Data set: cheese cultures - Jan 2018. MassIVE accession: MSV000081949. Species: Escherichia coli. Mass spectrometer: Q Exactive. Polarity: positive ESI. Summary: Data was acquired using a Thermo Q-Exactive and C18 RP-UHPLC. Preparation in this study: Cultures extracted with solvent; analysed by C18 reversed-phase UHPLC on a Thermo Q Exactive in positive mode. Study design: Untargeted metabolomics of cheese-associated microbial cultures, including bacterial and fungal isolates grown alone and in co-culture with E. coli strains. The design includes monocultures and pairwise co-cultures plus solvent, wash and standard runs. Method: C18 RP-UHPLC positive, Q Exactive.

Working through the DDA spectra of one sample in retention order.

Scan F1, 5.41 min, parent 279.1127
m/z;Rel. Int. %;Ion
62.908;1;
67.055;3;
69.070;1;
70.065;1;
81.070;6;
91.054;35;C7H7+
92.049;1;
92.058;1;
95.086;6;
105.070;2;C8H9+
108.045;3;
109.101;5;
115.054;1;
117.057;1;
120.044;37;C7H6NO+
120.081;1;
121.048;1;
123.117;1;
124.087;5;
130.065;3;C9H8N+
132.081;41;C9H10N+
133.084;3;
133.101;1;
135.117;1;
148.039;3;C8H6NO2+
149.133;1;
156.011;3;
161.071;4;C9H9N2O+
161.130;1;
194.097;1;C14H12N+ (C3H3NO2 lost)
204.044;9;
222.091;2;C15H12NO+ (C2H3NO lost)
232.076;1;
251.118;6;C16H15N2O+ (CO lost)
261.103;4;C17H13N2O+ (H2O lost)
279.113;100;precursor
Interpretation: Level 3: C17H14N2O2 | [M+H]+ | 3-benzylidene-4-methyl-1H-1,4-benzodiazepine-2,5-dione or isomer | CN1C(=O)c2ccccc2N=C(O)C1=Cc1ccccc1

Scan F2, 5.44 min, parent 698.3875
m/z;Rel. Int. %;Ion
70.065;100;C4H8N+
71.069;2;
72.081;3;
84.044;8;C4H6NO+
84.081;3;
86.097;31;C5H12N+
98.060;25;C5H8NO+
101.071;14;C4H9N2O+
116.071;6;C5H10NO2+
120.081;89;C8H10N+
121.084;2;
126.055;29;C6H8NO2+
129.103;3;
131.118;6;C6H15N2O+
167.118;12;C9H15N2O+
181.098;3;
195.113;18;C10H15N2O2+
209.093;5;
217.134;53;C13H17N2O+
218.137;3;
226.119;15;C10H16N3O3+
227.103;15;C10H15N2O4+
233.165;10;C14H21N2O+
242.150;6;C11H20N3O3+
245.128;47;C14H17N2O2+
261.159;3;
306.145;3;
342.181;22;C19H24N3O3+
358.213;8;C20H28N3O3+
375.241;2;
427.269;8;
455.264;12;
472.292;4;
486.271;2;
583.322;5;C30H43N6O6+
698.389;10;precursor
Interpretation: Likely formula C35H51N7O8 ([M+H]+, ion C35H52N7O8+). Class: Polypeptides. Confidence 0.92.
Candidates for C35H51N7O8 [M+H]+, with the chance of each: CC(C)CC(NC(=O)C(Cc1ccccc1)NC(=O)C1CCCN1C(=O)C1CCCN1)C(=O)NC(CCC(N)=O)C(=O)N1CCCC1C(=O)O (in silico): 0.11; CCC(C)C(NC(=O)C(Cc1ccccc1)NC(=O)C1CCCN1C(=O)C1CCCN1)C(=O)NC(CCC(N)=O)C(=O)N1CCCC1C(=O)O (in silico): 0.04; something else: 0.85

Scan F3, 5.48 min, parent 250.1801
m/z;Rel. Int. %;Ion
55.055;4;C4H7+
56.050;5;C3H6N+
67.055;16;C5H7+
79.054;6;C6H7+
81.070;21;C6H9+
91.054;4;C7H7+
93.070;20;C7H9+
95.086;18;C7H11+
107.086;8;C8H11+
109.101;8;C8H13+
114.115;4;
120.081;21;C8H10N+
121.101;6;C9H13+
122.096;14;C8H12N+
133.101;5;C10H13+
134.097;8;C9H12N+
135.117;6;C10H15+
137.059;6;C8H9O2+
145.101;4;C11H13+
161.133;5;C12H17+ (C3H7NO2 lost)
163.112;3;C11H15O+ (C4H9NO lost)
178.159;79;C12H20N+ (C3H4O2 lost)
187.148;5;C14H19+ (CH5NO2 lost)
204.175;26;C14H22N+ (CH2O2 lost)
206.190;81;C14H24N+ (CO2 lost)
240.827;3;
250.180;100;precursor
Interpretation: Ion formula C15H24NO2+; adduct and structure open. Confidence 0.99.

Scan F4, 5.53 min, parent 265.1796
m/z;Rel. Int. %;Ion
57.070;2;
69.070;3;
70.065;3;
71.086;3;
81.070;9;C6H9+
83.085;4;C6H11+
93.070;4;C7H9+
95.086;8;C7H11+
100.076;4;
105.034;3;
107.086;11;C8H11+
109.065;4;C7H9O+
109.101;3;
110.072;4;
119.085;3;C9H11+
120.081;2;
121.101;4;C9H13+
131.086;3;C10H11+
145.101;10;C11H13+
149.096;11;C10H13O+
152.862;2;
159.117;12;C12H15+
179.143;3;C12H19O+ (C4H6O2 lost)
191.105;4;
201.164;13;C15H21+ (CH2O2 + H2O lost)
205.122;4;C13H17O2+ (C3H8O lost)
205.159;75;C14H21O+ (C2H4O2 lost)
208.170;3;
212.760;2;
219.091;3;
219.174;19;C15H23O+ (CH2O2 lost)
220.171;3;
236.164;4;
247.170;48;C16H23O2+ (H2O lost)
248.166;3;
265.180;100;precursor
Interpretation: Ion formula C16H25O3+; adduct and structure open. Confidence 1.00.

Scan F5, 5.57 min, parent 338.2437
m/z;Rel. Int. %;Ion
83.060;1;C4H7N2+
95.060;4;C5H7N2+
95.085;1;C7H11+
110.071;100;C5H8N3+
111.075;2;
156.077;83;C6H10N3O2+
157.081;2;
292.238;7;C17H30N3O+ (CH2O2 lost)
320.233;2;C18H30N3O2+ (H2O lost)
338.243;28;precursor
Interpretation: Level 2: C18H31N3O3 | [M+H]+ | C(CCCCCCC)CCCC(=O)NC(Cc1c[nH]cn1)C(=O)O Could also be His-C12:0.

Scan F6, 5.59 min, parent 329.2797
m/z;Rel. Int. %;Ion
57.070;4;C4H9+
63.029;1;
67.055;1;C5H7+
70.065;6;
71.086;2;C5H11+
81.070;2;C6H9+
84.081;100;C5H10N+
86.060;2;
95.086;3;C7H11+
97.101;1;
101.108;1;C5H13N2+
109.101;2;C8H13+
112.076;2;C6H10NO+
116.071;2;
129.102;76;C6H13N2O+
130.086;45;C6H12NO2+
137.998;1;
147.113;28;C6H15N2O2+
161.068;1;
266.247;5;C17H32NO+ (CH5NO2 lost)
293.259;4;C18H33N2O+ (2 H2O lost)
311.270;5;C18H35N2O2+ (H2O lost)
329.280;48;precursor
Interpretation: Lys-C12:0, C18H36N2O3, [M+H]+, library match (level 2). SMILES CCCCCCCCCCCC(=O)NC(CCCCN)C(=O)O Branching and double-bond position are not determined by this spectrum.

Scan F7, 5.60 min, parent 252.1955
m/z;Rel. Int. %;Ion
67.054;5;C5H7+
69.070;5;C5H9+
81.070;9;C6H9+
83.086;2;
86.097;2;
93.070;2;
94.065;11;C6H8N+
95.086;10;C7H11+
96.081;6;C6H10N+
105.070;2;
107.085;3;C8H11+
109.101;6;C8H13+
112.076;4;C6H10NO+
119.086;2;
121.101;4;C9H13+
122.096;7;C8H12N+
125.096;2;
133.101;2;
135.117;2;
137.084;10;C8H11NO+•
138.091;10;C8H12NO+
140.071;64;C7H10NO2+
147.117;2;
150.092;12;C9H12NO+
150.128;2;
175.148;7;C13H19+ (C2H7NO2 lost)
206.155;2;
206.190;44;C14H24N+ (CH2O2 lost)
207.113;2;
211.144;2;
215.181;2;
216.175;13;C15H22N+ (2 H2O lost)
233.190;2;
234.185;64;C15H24NO+ (H2O lost)
235.188;5;
252.196;100;precursor
Interpretation: Ion formula C15H26NO2+; adduct and structure open. Confidence 1.00.

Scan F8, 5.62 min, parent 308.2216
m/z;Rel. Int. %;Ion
57.070;5;C4H9+
67.055;3;
81.070;5;C6H9+
95.086;3;
105.070;1;
108.081;6;C7H10N+
109.065;2;
109.101;1;
110.060;2;
119.049;1;
120.081;2;
122.097;2;
123.044;2;
124.076;19;C7H10NO+
127.112;1;
134.097;5;C9H12N+
136.076;33;C8H10NO+
147.044;1;
148.112;3;
155.011;1;
165.055;19;C9H9O3+
180.138;2;
182.081;24;C9H12NO3+
192.139;2;
194.118;2;
235.133;3;
262.216;11;C17H28NO+ (CH2O2 lost)
272.201;5;C18H26NO+ (2 H2O lost)
289.235;1;
290.211;100;C18H28NO2+ (H2O lost)
291.216;7;
308.222;37;precursor
Interpretation: Ion formula C18H30NO3+; adduct and structure open. Confidence 1.00.

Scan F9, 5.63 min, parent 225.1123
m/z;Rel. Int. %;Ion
69.070;2;
70.066;2;
71.086;5;C5H11+
81.034;17;C5H5O+
84.960;2;
86.097;2;
95.049;2;
95.086;2;
99.080;2;
101.950;2;
109.028;4;
123.044;54;C7H7O2+
124.047;1;
160.987;2;
162.007;2;
179.107;100;C11H15O2+ (CH2O2 lost)
180.110;6;
225.112;32;precursor
Interpretation: Likely formula C12H16O4 ([M+H]+, ion C12H17O4+). Confidence 0.98.

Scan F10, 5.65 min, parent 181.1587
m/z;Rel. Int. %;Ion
55.055;37;C4H7+
56.965;12;
57.034;9;C3H5O+
57.070;8;C4H9+
59.050;3;
67.055;18;C5H7+
69.070;38;C5H9+
71.049;15;C4H7O+
79.054;9;C6H7+
81.070;50;C6H9+
83.049;4;C5H7O+ (C7H14 lost)
83.086;67;C6H11+ (C6H10O lost)
85.065;12;C5H9O+ (C7H12 lost)
93.070;24;C7H9+ (C5H12O lost)
95.086;39;C7H11+ (C5H10O lost)
97.065;17;C6H9O+ (C6H12 lost)
97.101;41;C7H13+ (C5H8O lost)
97.991;4;
99.080;6;C6H11O+ (C6H10 lost)
107.086;48;C8H11+ (C4H10O lost)
109.101;17;C8H13+ (C4H8O lost)
111.080;16;C7H11O+ (C5H10 lost)
111.117;4;
116.972;27;
121.101;36;C9H13+ (C3H8O lost)
123.117;12;C9H15+ (C3H6O lost)
125.096;14;C8H13O+ (C4H8 lost)
135.117;12;C10H15+ (C2H6O lost)
137.133;4;C10H17+ (C2H4O lost)
139.112;5;C9H15O+ (C3H6 lost)
139.988;12;
140.068;6;
148.962;4;
163.148;100;C12H19+ (H2O lost)
164.151;7;
181.159;96;precursor
Interpretation: Ion formula C12H21O+; adduct and structure open. Confidence 1.00.

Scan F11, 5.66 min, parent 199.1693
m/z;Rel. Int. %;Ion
55.055;42;C4H7+
57.034;10;C3H5O+
57.070;41;C4H9+
67.055;21;C5H7+
69.070;60;C5H9+
71.050;16;C4H7O+
71.086;21;C5H11+
74.097;60;
79.055;11;C6H7+
81.070;52;C6H9+
83.086;100;C6H11+
85.065;21;C5H9O+
85.101;11;C6H13+
91.054;22;C7H7+
93.070;27;C7H9+
95.086;43;C7H11+
97.065;24;C6H9O+
97.101;60;C7H13+
99.080;18;C6H11O+
100.076;18;
107.086;61;C8H11+ (C4H12O2 lost)
109.101;16;C8H13+ (C4H10O2 lost)
111.080;25;C7H11O+ (C5H12O lost)
113.096;11;C7H13O+ (C5H10O lost)
117.960;39;
121.101;37;C9H13+ (C3H10O2 lost)
123.117;11;C9H15+ (C3H8O2 lost)
125.096;27;C8H13O+ (C4H10O lost)
127.112;11;C8H15O+ (C4H8O lost)
134.972;12;
135.117;12;C10H15+ (C2H8O2 lost)
135.970;13;
139.112;11;C9H15O+ (C3H8O lost)
139.148;10;C10H19+ (C2H4O2 lost)
163.148;97;C12H19+ (2 H2O lost)
181.159;35;C12H21O+ (H2O lost)
Interpretation: Ion formula C12H23O2+; adduct and structure open. Confidence 1.00.
Candidates, with the chance of each: 5-Dodecanolide, CCCCCCCC1CCCC(=O)O1 as [M+H]+: 0.30; 3-hydroxylauric acid, CCCCCCCCCC(O)CC(=O)O as [M+H-H2O]+: 0.03; something else: 0.67

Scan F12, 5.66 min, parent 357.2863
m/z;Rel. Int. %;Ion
60.056;3;
67.055;3;C5H7+
70.065;25;C4H8N+
81.070;2;C6H9+
86.096;4;
95.086;4;C7H11+
109.102;3;C8H13+
112.087;11;C5H10N3+
114.103;3;C5H12N3+
115.087;12;C5H11N2O+
116.070;16;C5H10NO2+
158.093;39;C6H12N3O2+
175.119;24;C6H15N4O2+
257.023;2;
298.237;16;C17H32NO3+ (CH5N3 lost)
340.260;11;C18H34N3O3+ (NH3 lost)
357.287;100;precursor
Interpretation: Putatively Arg-C12:0 (C18H36N4O3, [M+H]+): CCCCCCCCCCCC(=O)NC(CCCNC(=N)N)C(=O)O Chain, branch and double-bond positions are not determined. Class: Carboxylic acids and derivatives.

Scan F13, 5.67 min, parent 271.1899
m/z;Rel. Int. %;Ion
55.055;5;C4H7+
57.034;9;C3H5O+
57.070;1;
60.045;2;
67.055;15;C5H7+
69.070;11;C5H9+
71.086;12;C5H11+
72.081;3;
81.070;47;C6H9+
83.086;9;C6H11+
84.960;1;
91.054;2;
93.070;2;
95.086;100;C7H11+
96.089;2;
97.065;2;
97.101;2;
99.081;11;C6H11O+
107.086;2;
109.101;21;C8H13+
110.072;2;
111.117;1;
119.085;1;
120.081;1;
121.101;6;C9H13+
135.117;1;
137.133;1;
151.148;25;C11H19+
161.133;13;C12H17+
173.117;8;C9H17O3+ (C6H10O lost)
179.143;9;C12H19O+ (C3H8O3 lost)
217.195;1;
248.901;1;
253.180;2;
254.248;5;
271.190;30;precursor
Interpretation: Likely formula C15H26O4 ([M+H]+, ion C15H27O4+). Confidence 0.87.

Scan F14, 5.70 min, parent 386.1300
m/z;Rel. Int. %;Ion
50.941;4;
52.027;5;
70.066;5;C4H8N+
93.996;5;CH4NO2S+
109.101;5;C8H13+
110.986;5;
156.011;7;C6H6NO2S+
229.109;60;C12H13N4O+
230.116;44;C12H14N4O+•
231.123;37;
285.062;6;
293.070;5;C12H13N4O3S+ (C6H7N lost)
311.843;7;
386.129;100;precursor
Interpretation: Likely formula C18H19N5O3S ([M+H]+, ion C18H20N5O3S+). Class: Benzene and substituted derivatives. Confidence 0.96.
Candidates for C18H19N5O3S [M+H]+, with the chance of each: Nc1ccc(S(=O)(=O)Nc2nc3ccccc3nc2N2CCOCC2)cc1: 0.11; something else: 0.89

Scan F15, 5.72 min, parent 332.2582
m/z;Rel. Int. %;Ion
204.112;1;
205.947;1;
269.106;1;
314.247;25;C21H32NO+ (H2O lost)
315.194;1;
315.250;2;
332.258;100;precursor
Interpretation: Ion formula C21H34NO2+; adduct and structure open. Confidence 0.99.

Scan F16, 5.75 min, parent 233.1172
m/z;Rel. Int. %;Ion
55.018;15;C3H3O+
67.055;2;
69.070;6;C5H9+
79.054;6;C6H7+
81.070;4;
83.049;3;
86.097;2;
93.070;2;
95.049;2;
95.086;2;
107.049;7;C7H7O+
107.086;2;
109.065;4;C7H9O+
117.070;2;
121.101;4;
131.086;2;
133.101;2;
135.044;25;C8H7O2+ (C6H10O lost)
135.080;3;
135.117;2;
137.060;4;C8H9O2+ (C6H8O lost)
145.101;5;C11H13+ (C3H4O3 lost)
149.060;4;C9H9O2+ (C5H8O lost)
159.117;4;C12H15+ (C2H2O3 lost)
163.039;100;C9H7O3+ (C5H10 lost)
163.075;2;
164.042;4;
173.132;2;
177.091;2;
181.049;11;
183.065;4;
191.106;4;C12H15O2+ (C2H2O lost)
199.060;4;
205.122;4;
215.180;9;
233.117;37;precursor
Interpretation: Ion formula C14H17O3+; adduct and structure open. Confidence 1.00.

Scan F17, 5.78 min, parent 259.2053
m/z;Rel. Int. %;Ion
57.034;48;C3H5O+
67.054;10;C5H7+
69.070;6;C5H9+
81.070;18;C6H9+
83.086;8;C6H11+
88.076;12;
91.054;15;C7H7+
93.070;5;C7H9+
95.085;19;C7H11+
105.070;14;C8H9+
106.086;15;
107.086;6;C8H11+
117.055;42;
117.070;10;C9H9+
119.085;21;C9H11+
121.101;14;C9H13+
131.085;26;C10H11+
133.101;20;C10H13+
145.101;30;C11H13+
147.116;23;C11H15+
154.159;5;
157.102;5;C12H13+
159.117;29;C12H15+
161.132;20;C12H17+ (C6H10O lost)
171.117;21;C13H15+ (C5H12O lost)
175.148;14;C13H19+ (C5H8O lost)
185.132;18;C14H17+ (C4H10O lost)
187.148;100;C14H19+ (C4H8O lost)
198.149;8;
199.150;10;
199.169;5;
201.164;8;C15H21+ (C3H6O lost)
213.164;10;C16H21+ (C2H6O lost)
240.160;5;
241.195;52;C18H25+ (H2O lost)
259.205;80;precursor
Interpretation: Ion formula C18H27O+; adduct and structure open. Confidence 1.00.

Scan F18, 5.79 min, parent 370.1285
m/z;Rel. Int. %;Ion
286.107;67;C16H16NO4+ (C4H4O2 lost)
287.110;5;
312.086;100;C17H14NO5+ (C3H6O lost)
313.089;8;
328.118;2;
330.097;2;
370.128;74;precursor
Interpretation: Level 4: C20H19NO6 | [M+H]+.
